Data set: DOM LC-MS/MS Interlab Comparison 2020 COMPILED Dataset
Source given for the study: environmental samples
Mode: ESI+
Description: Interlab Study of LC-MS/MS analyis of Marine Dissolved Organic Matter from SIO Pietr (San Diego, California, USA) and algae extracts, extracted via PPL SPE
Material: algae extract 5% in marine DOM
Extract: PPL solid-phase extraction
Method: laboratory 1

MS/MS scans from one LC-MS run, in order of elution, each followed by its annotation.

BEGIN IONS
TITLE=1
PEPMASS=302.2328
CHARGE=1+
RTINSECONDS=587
79.0545 19
81.0701 38
83.0857 32
91.0543 23
93.0700 61 C7H9+
95.0856 55 C7H11+
97.0649 21
97.1013 36
107.0856 43 C8H11+
109.1013 44 C8H13+
111.1169 16
119.0857 57 C9H11+
121.1013 73 C9H13+
123.0805 25
123.1169 32
131.0856 16
133.1013 113 C10H13+
135.0805 17
135.1169 27
137.0962 48 C9H13O+
147.1169 30
149.1328 17
151.1120 40 C10H15O+
161.1326 18
165.1639 26
175.1482 16
189.1639 222 C14H21+
199.1482 60 C15H19+
207.1745 133 C14H23O+ (C2H9NO3 lost)
217.1590 65 C15H21O+ (CH11NO3 lost)
225.1852 19
235.1695 287 C15H23O2+ (CH9NO2 lost)
253.1800 125 C15H25O3+ (CH7NO lost)
267.1958 20
271.1906 999 C15H27O4+ (CH5N lost)
285.2063 43 C16H29O4+ (NH3 lost)
END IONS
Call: Ion formula C16H32NO4+; adduct and structure open.

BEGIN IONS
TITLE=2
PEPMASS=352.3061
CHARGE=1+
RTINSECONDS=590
81.0702 10
83.0859 28
85.1014 211 C6H13+
87.0445 12
89.0599 999
97.1013 12
99.1169 12
107.0704 53 C4H11O3+
117.0912 12
121.1013 10
133.0861 391
141.1637 12
147.1168 10
151.0966 52 C6H15O4+
177.1124 84
195.1229 337 C8H19O5+
207.1383 18
229.2164 50
235.1336 12
243.1384 12
289.1199 29
291.2537 13
303.1964 13
317.2117 15
335.2796 473 C18H39O5+ (NH3 lost)
END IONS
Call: Likely formula C18H38O5 ([M+NH4]+, ion C18H42NO5+).
Possible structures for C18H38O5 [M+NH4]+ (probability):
  2-[2-[2-(2-decoxyethoxy)ethoxy]ethoxy]ethanol, CCCCCCCCCCOCCOCCOCCOCCO: 0.37
  2-[2-[2-[2-(8-methylnonoxy)ethoxy]ethoxy]ethoxy]ethanol, CC(C)CCCCCCCOCCOCCOCCOCCO: 0.05
  something else: 0.58

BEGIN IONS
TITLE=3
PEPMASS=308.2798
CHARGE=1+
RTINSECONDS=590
83.0858 21
85.1014 241 C6H13+
87.0442 11
89.0599 999
99.1170 15
107.0704 50 C4H11O3+
117.0548 34
133.0861 308
141.1639 14
151.0967 695 C6H15O4+
229.2168 33
291.2534 302 C16H35O4+ (NH3 lost)
END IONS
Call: Likely formula C16H34O4 ([M+NH4]+, ion C16H38NO4+). Likely class: Organooxygen compounds.
Possible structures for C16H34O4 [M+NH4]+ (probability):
  2-[2-(2-decoxyethoxy)ethoxy]ethanol, CCCCCCCCCCOCCOCCOCCO: 0.55
  2-[2-[2-(8-methylnonoxy)ethoxy]ethoxy]ethanol, CC(C)CCCCCCCOCCOCCOCCO: 0.11
  something else: 0.34

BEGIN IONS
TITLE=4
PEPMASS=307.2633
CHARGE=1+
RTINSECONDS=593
81.0701 672 C6H9+
83.0857 619 C6H11+
93.0700 267 C7H9+
95.0857 999 C7H11+
97.1013 443 C7H13+
107.0856 464 C8H11+
109.0650 166 C7H9O+
109.1013 723 C8H13+
111.1169 178 C8H15+
119.0857 129 C9H11+
121.1012 389 C9H13+
123.1169 609 C9H15+
133.1013 141 C10H13+
135.0807 113 C9H11O+
135.1170 434 C10H15+
137.1325 357 C10H17+
145.1014 185 C11H13+
147.1169 128 C11H15+
149.1326 398 C11H17+
151.1482 234 C11H19+
159.1172 174 C12H15+
163.1115 189 C11H15O+
163.1483 273 C12H19+
175.1486 97 C13H19+
177.1274 158 C12H17O+
177.1641 199 C13H21+
191.1431 106 C13H19O+
191.1795 172 C14H23+
205.1951 156 C15H25+
207.2108 285 C15H27+
261.2582 301 C19H33+ (CH2O2 lost)
271.2419 101 C20H31+ (2 H2O lost)
275.1643 96
289.2168 209
289.2529 327 C20H33O+ (H2O lost)
307.2636 160 precursor
END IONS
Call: Ion formula C20H35O2+; adduct and structure open.

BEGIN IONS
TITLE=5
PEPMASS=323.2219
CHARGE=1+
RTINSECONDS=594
81.0702 128 C6H9+
83.0856 166 C6H11+
87.0443 77 C4H7O2+
91.0543 958 C7H7+
93.0701 124 C7H9+
95.0858 264 C7H11+
97.1011 105 C7H13+
105.0700 87 C8H9+
107.0858 164 C8H11+
109.0649 82 C7H9O+
109.1014 204 C8H13+
111.0805 104 C7H11O+
119.0854 77 C9H11+
121.1012 138 C9H13+
123.0806 120 C8H11O+
123.1171 114 C9H15+
125.0963 79 C8H13O+
133.1013 133 C10H13+
135.1170 110 C10H15+
137.0959 89 C9H13O+
145.1016 90 C11H13+
163.1122 88 C11H15O+
171.1171 89 C13H15+
175.1480 74 C13H19+
181.1011 102
198.1277 373
221.1538 999 C14H21O2+
245.1900 89 C17H25O+ (C2H6O3 lost)
249.1863 178
263.2009 127 C17H27O2+ (C2H4O2 lost)
273.1848 169 C18H25O2+ (CH6O2 lost)
291.1606 93
291.1959 341 C18H27O3+ (CH4O lost)
305.2115 175 C19H29O3+ (H2O lost)
305.2482 129
323.2197 469 precursor
END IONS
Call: Ion formula C19H31O4+; adduct and structure open.

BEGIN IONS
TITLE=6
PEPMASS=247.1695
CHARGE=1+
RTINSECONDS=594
79.0547 22 C6H7+
85.1013 47 C6H13+
89.0598 108
91.0543 25 C7H7+
93.0700 29 C7H9+
95.0857 31 C7H11+
103.0391 151
105.0699 50 C8H9+
107.0701 60
107.0857 39 C8H11+
117.0547 252
117.0699 35 C9H9+
119.0858 65 C9H11+
121.1009 39 C9H13+
124.0871 301
131.0854 102 C10H11+
133.1016 62 C10H13+
135.0654 62
135.0804 22 C9H11O+
135.1169 25 C10H15+
145.1013 400 C11H13+
147.1169 56 C11H15+
149.0963 30 C10H13O+ (C6H10O lost)
159.1171 332 C12H15+ (C4H8O2 lost)
163.1111 60 C11H15O+ (C5H8O lost)
173.0965 38 C12H13O+ (C4H10O lost)
173.1325 70 C13H17+ (C3H6O2 lost)
177.0910 41 C11H13O2+ (C5H10 lost)
187.1120 41 C13H15O+ (C3H8O lost)
187.1483 47 C14H19+ (C2H4O2 lost)
191.1066 207 C12H15O2+ (C4H8 lost)
201.1638 320 C15H21+ (CH2O2 lost)
205.1228 127 C13H17O2+ (C3H6 lost)
219.1752 128 C15H23O+ (CO lost)
229.1593 45 C16H21O+ (H2O lost)
247.1695 999 precursor
END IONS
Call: Ion formula C16H23O2+; adduct and structure open.

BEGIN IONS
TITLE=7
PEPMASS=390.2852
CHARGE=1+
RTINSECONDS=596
79.0544 112 C6H7+
81.0700 193 C6H9+
83.0857 316 C6H11+
93.0702 156 C7H9+
95.0857 208 C7H11+
97.0650 146 C6H9O+
97.1013 225 C7H13+
101.0601 129 C5H9O2+
107.0855 206 C8H11+
109.1012 123 C8H13+
111.0805 291 C7H11O+
111.1168 173 C8H15+
121.1013 494 C9H13+
125.0963 251 C8H13O+
135.1168 295 C10H15+
139.0755 142 C8H11O2+
139.1119 585 C9H15O+
143.1070 137 C8H15O2+
149.0963 122 C10H13O+
149.1325 111 C11H17+
153.1279 169 C10H17O+
157.0865 244 C8H13O3+
157.1225 432 C9H17O2+
171.1381 690 C10H19O2+
175.0969 217 C8H15O4+
185.1174 296 C10H17O3+
189.1124 464 C9H17O4+
199.1329 329 C11H19O3+
203.1279 403 C10H19O4+
217.1436 999 C11H21O4+
231.1591 337 C12H23O4+
245.1738 187
263.2022 133
305.2477 153
337.2740 132
373.2609 162
END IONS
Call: Likely formula C20H36O6 ([M+NH4]+, ion C20H40NO6+).

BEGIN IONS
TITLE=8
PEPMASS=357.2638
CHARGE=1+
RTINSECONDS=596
81.0702 437 C6H9+
83.0858 331 C6H11+
95.0857 714 C7H11+
97.1013 492 C7H13+
107.0857 318 C8H11+
109.1014 999 C8H13+
111.0443 277 C6H7O2+
111.0808 194 C7H11O+
119.0860 182 C9H11+
121.1013 504 C9H13+
123.1170 498 C9H15+
125.0962 269 C8H13O+
135.1167 254 C10H15+
137.0967 160 C9H13O+
137.1324 239 C10H17+
143.1071 195 C8H15O2+
147.1175 150 C11H15+
149.1329 342 C11H17+
151.1125 153 C10H15O+
151.1482 229 C11H19+
161.1325 216 C12H17+
163.1483 182 C12H19+
165.1278 201 C11H17O+
171.1025 187 C9H15O3+
177.1280 140 C12H17O+
179.1436 169 C12H19O+
233.2263 181 C17H29+
240.2332 172
243.2106 225 C18H27+
251.2379 189 C17H31O+
261.2217 439 C18H29O+ (C2H8O4 lost)
279.2321 777 C18H31O2+ (C2H6O3 lost)
289.2163 577 C19H29O2+ (CH8O3 lost)
293.2481 180 C19H33O2+ (CH2O2 + H2O lost)
307.2277 455 C19H31O3+ (CH6O2 lost)
325.2382 397 C19H33O4+ (CH4O lost)
END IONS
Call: Likely formula C20H36O5 ([M+H]+, ion C20H37O5+).

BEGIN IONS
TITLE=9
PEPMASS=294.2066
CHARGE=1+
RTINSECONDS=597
161.0963 309 C11H13O+
165.0548 169 C9H9O3+
175.1120 81 C12H15O+
179.1068 75 C11H15O2+
203.1068 400
219.1380 13
221.1175 999 C13H17O3+ (C4H11N lost)
277.1801 27
294.2064 15 precursor
END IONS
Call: Ion formula C17H28NO3+; adduct and structure open. Likely class: Benzene and substituted derivatives.

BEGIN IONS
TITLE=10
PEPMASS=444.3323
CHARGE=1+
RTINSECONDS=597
81.0701 298 C6H9+
86.0966 473
89.0598 653
93.0700 375 C7H9+
95.0858 376 C7H11+
97.0651 156 C6H9O+
97.1013 137 C7H13+
107.0854 311 C8H11+
109.1013 333 C8H13+
111.0806 158 C7H11O+
119.0860 148 C9H11+
121.0648 690 C8H9O+
121.1012 233 C9H13+
123.0810 131 C8H11O+
123.1171 199 C9H15+
125.0962 140 C8H13O+
133.0862 427
133.1013 219 C10H13+
135.1168 276 C10H15+
137.0972 154 C9H13O+
145.1013 167 C11H13+
149.1324 136 C11H17+
159.1170 174 C12H15+
165.0912 431 C10H13O2+
173.1321 148 C13H17+
187.1111 132 C13H15O+
205.1223 143 C13H17O2+
209.1166 178 C12H17O3+
277.2170 168
315.1810 999 C16H27O6+
331.2627 313 C22H35O2+
359.2588 731 C23H35O3+ (CH11NO3 lost)
377.2706 526
391.2843 355 C24H39O4+ (2 H2O + NH3 lost)
399.2866 189
427.3046 201
END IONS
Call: Ion formula C24H46NO6+; adduct and structure open.

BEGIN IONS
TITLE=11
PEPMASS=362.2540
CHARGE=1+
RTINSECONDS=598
79.0544 67 C6H7+
81.0700 58 C6H9+
83.0858 338 C6H11+
93.0701 58 C7H9+
95.0856 70 C7H11+
97.0650 107 C6H9O+
97.1013 214 C7H13+
107.0856 135 C8H11+
111.0806 575 C7H11O+
115.0755 46 C6H11O2+
121.1012 136 C9H13+
125.0599 173 C7H9O2+
125.0962 372 C8H13O+
129.0911 362 C7H13O2+
135.0804 97 C9H11O+
139.0754 228 C8H11O2+
139.1118 204 C9H15O+
143.0704 390 C7H11O3+
143.1068 244 C8H15O2+
149.0963 44 C10H13O+
153.0911 109 C9H13O2+
157.0862 344 C8H13O3+
157.1223 75 C9H17O2+
161.0814 47 C7H13O4+
171.1020 121 C9H15O3+
171.1383 80 C10H19O2+
175.0968 196 C8H15O4+
185.1179 77 C10H17O3+
189.1123 999 C9H17O4+
203.1279 659 C10H19O4+
217.1436 211 C11H21O4+
221.1538 56
263.2013 70 C17H27O2+ (CH9NO4 lost)
295.2262 46
331.2119 156 C17H31O6+ (CH5N lost)
345.2282 38
END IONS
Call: Ion formula C18H36NO6+; adduct and structure open. Likely class: Fatty Acyls.

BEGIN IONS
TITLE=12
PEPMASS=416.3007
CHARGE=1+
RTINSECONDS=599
81.0701 162 C6H9+
93.0702 117 C7H9+
95.0857 250 C7H11+
97.1012 59 C7H13+
105.0699 66 C8H9+
107.0858 125 C8H11+
109.1013 152 C8H13+
111.0441 114 C6H7O2+
119.0858 85 C9H11+
121.1012 177 C9H13+
123.0803 96 C8H11O+
123.1170 59 C9H15+
133.1012 110 C10H13+
135.1169 191 C10H15+
137.0963 66 C9H13O+
139.0754 74 C8H11O2+
147.1166 95 C11H15+
149.0965 61 C10H13O+
149.1324 112 C11H17+
151.0757 60 C9H11O2+
161.1327 77 C12H17+
167.1068 64 C10H15O2+
173.1329 71 C13H17+
179.1071 87 C11H15O2+
193.1227 128 C12H17O2+
207.1392 103
271.2060 99 C19H27O+
289.2167 570 C19H29O2+
299.2013 61 C20H27O2+
303.2326 106 C20H31O2+
307.2270 63 C19H31O3+
317.2112 282 C20H29O3+ (C2H13NO3 lost)
331.2296 100
335.2223 999 C20H31O4+ (C2H11NO2 lost)
349.2375 207 C21H33O4+ (CH9NO2 lost)
367.2487 197 C21H35O5+ (CH7NO lost)
END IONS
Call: Likely formula C22H38O6 ([M+NH4]+, ion C22H42NO6+).

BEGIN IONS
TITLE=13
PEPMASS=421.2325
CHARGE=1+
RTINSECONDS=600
81.0701 6
83.0857 5
95.0854 8
107.0859 9
109.1013 6
119.0856 6
121.1012 7
123.0805 6
123.1170 7
125.0962 5
133.1010 6
141.0888 16 C6H14NaO2+
146.9819 341 C2H5NaO4P+
203.0447 53 C6H13NaO4P+
221.0552 94 C6H15NaO5P+
321.1442 278 C12H27NaO6P+
421.2327 999 precursor
END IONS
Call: Likely formula C18H39O7P ([M+Na]+, ion C18H39NaO7P+).
Possible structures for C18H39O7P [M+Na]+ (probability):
  Tri(butoxyethyl)phosphate, CCCCOCCOP(=O)(OCCOCCCC)OCCOCCCC: 0.17
  something else: 0.83

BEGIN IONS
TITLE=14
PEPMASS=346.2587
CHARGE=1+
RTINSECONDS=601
81.0701 40
83.0857 18
93.0700 24
95.0856 52 C7H11+
97.0649 33
107.0856 23
109.1012 26
111.0805 14
113.0598 38
119.0856 21
121.1012 39
123.1169 18
125.0598 37
131.0856 19
133.1012 17
135.0804 19
135.1169 47 C10H15+
137.0962 21
145.1013 25
149.0962 22
153.0911 19
163.1119 16
167.1070 16
177.1638 38
195.1744 259 C13H23O+
201.1638 48 C15H21+
209.1902 30
211.1484 45
219.1744 39
229.1589 35
237.1851 123 C15H25O2+
247.1694 84 C16H23O2+ (C2H13NO3 lost)
265.1800 515 C16H25O3+ (C2H11NO2 lost)
269.2113 49 C16H29O3+ (C2H7NO2 lost)
283.1906 999 C16H27O4+ (C2H9NO lost)
297.2063 181 C17H29O4+ (CH7NO lost)
END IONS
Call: Likely formula C18H32O5 ([M+NH4]+, ion C18H36NO5+).

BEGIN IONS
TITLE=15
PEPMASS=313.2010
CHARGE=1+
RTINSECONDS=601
135.1168 10
165.0912 93 C10H13O2+
165.1275 30
189.1276 12
193.0860 22
207.1382 260 C13H19O2+
225.1124 24
249.1488 999 C15H21O3+ (C2H8O2 lost)
263.2009 17
281.1751 347 C16H25O4+ (CH4O lost)
313.2027 19 precursor
END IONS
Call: Ion formula probably C17H29O5+.

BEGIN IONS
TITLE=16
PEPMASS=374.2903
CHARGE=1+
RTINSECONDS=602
81.0702 406 C6H9+
83.0857 177 C6H11+
93.0702 154 C7H9+
95.0856 589 C7H11+
97.0649 103 C6H9O+
97.1014 155 C7H13+
107.0856 187 C8H11+
109.1014 421 C8H13+
111.0444 199 C6H7O2+
111.0808 126 C7H11O+
113.0599 110 C6H9O2+
119.0856 139 C9H11+
121.1014 227 C9H13+
123.0806 114 C8H11O+
123.1170 282 C9H15+
133.1012 164 C10H13+
135.1171 215 C10H15+
137.0960 95 C9H13O+
137.1328 155 C10H17+
147.1174 169 C11H15+
149.1326 195 C11H17+
161.1328 125 C12H17+
165.1275 117 C11H17O+
167.1068 116 C10H15O2+
179.1435 99 C12H19O+
243.2111 200 C18H27+
247.1701 94
261.2217 293 C18H29O+
271.2068 189 C19H27O+
275.1655 95
279.2320 727 C18H31O2+ (C2H9NO3 lost)
289.2166 882 C19H29O2+ (CH11NO3 lost)
293.2475 223 C19H33O2+ (CH7NO3 lost)
307.2266 999 C19H31O3+ (CH9NO2 lost)
325.2375 867 C19H33O4+ (CH7NO lost)
339.2530 272 C20H35O4+ (H2O + NH3 lost)
END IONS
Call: Likely formula C20H36O5 ([M+NH4]+, ion C20H40NO5+).

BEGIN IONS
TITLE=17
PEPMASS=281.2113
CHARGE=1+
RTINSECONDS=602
79.0546 30
81.0702 82 C6H9+
91.0542 24
93.0700 51 C7H9+
95.0857 82 C7H11+
97.0649 44 C6H9O+
105.0700 38
107.0856 53 C8H11+
109.1013 76 C8H13+
119.0856 66 C9H11+
121.1012 62 C9H13+
123.0806 60 C8H11O+
123.1169 67 C9H15+
125.0963 39
133.1013 130 C10H13+
135.1169 121 C10H15+
137.0963 97 C9H13O+
147.1170 132 C11H15+
149.1329 27
151.1119 49 C10H15O+
161.1330 40
165.0912 43 C10H13O2+
165.1272 37
175.1120 28
179.1069 35
189.1635 24
203.1797 264 C15H23+ (C2H6O3 lost)
207.1381 89 C13H19O2+ (C4H10O lost)
213.1642 74 C16H21+ (CH8O3 lost)
221.1903 259 C15H25O+ (C2H4O2 lost)
231.1747 127 C16H23O+ (CH6O2 lost)
249.1488 256
249.1852 999 C16H25O2+ (CH4O lost)
263.2008 77 C17H27O2+ (H2O lost)
267.1965 26
281.2118 116 precursor
END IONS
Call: Ion formula C17H29O3+; adduct and structure open.

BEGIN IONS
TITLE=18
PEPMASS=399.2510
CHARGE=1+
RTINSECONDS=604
81.0702 51
83.0858 245 C6H11+
85.0651 24
93.0705 26
95.0857 56
98.9843 169 H4O4P+
101.0963 252 C6H13O+
105.0700 22
107.0856 29
109.0648 21
109.1014 42
111.0443 19
119.0858 33
121.1014 41
123.0808 31
123.1173 21
125.0002 48 C2H6O4P+
129.0551 22
131.0856 19
133.1013 34
135.1169 20
137.0962 20
143.0104 162 C2H8O5P+
145.1011 21
147.1171 24
149.0963 19
159.1169 18
163.1125 18
199.0732 999 C6H16O5P+
225.0894 22 C8H18O5P+
243.1004 40 C8H20O6P+
279.1385 19
299.1622 367 C12H28O6P+
331.2619 19
335.2934 19
363.2896 26
END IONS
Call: Tentative: Tri(butoxyethyl)phosphate (C18H39O7P, [M+H]+), CCCCOCCOP(=O)(OCCOCCCC)OCCOCCCC, or a close isomer.
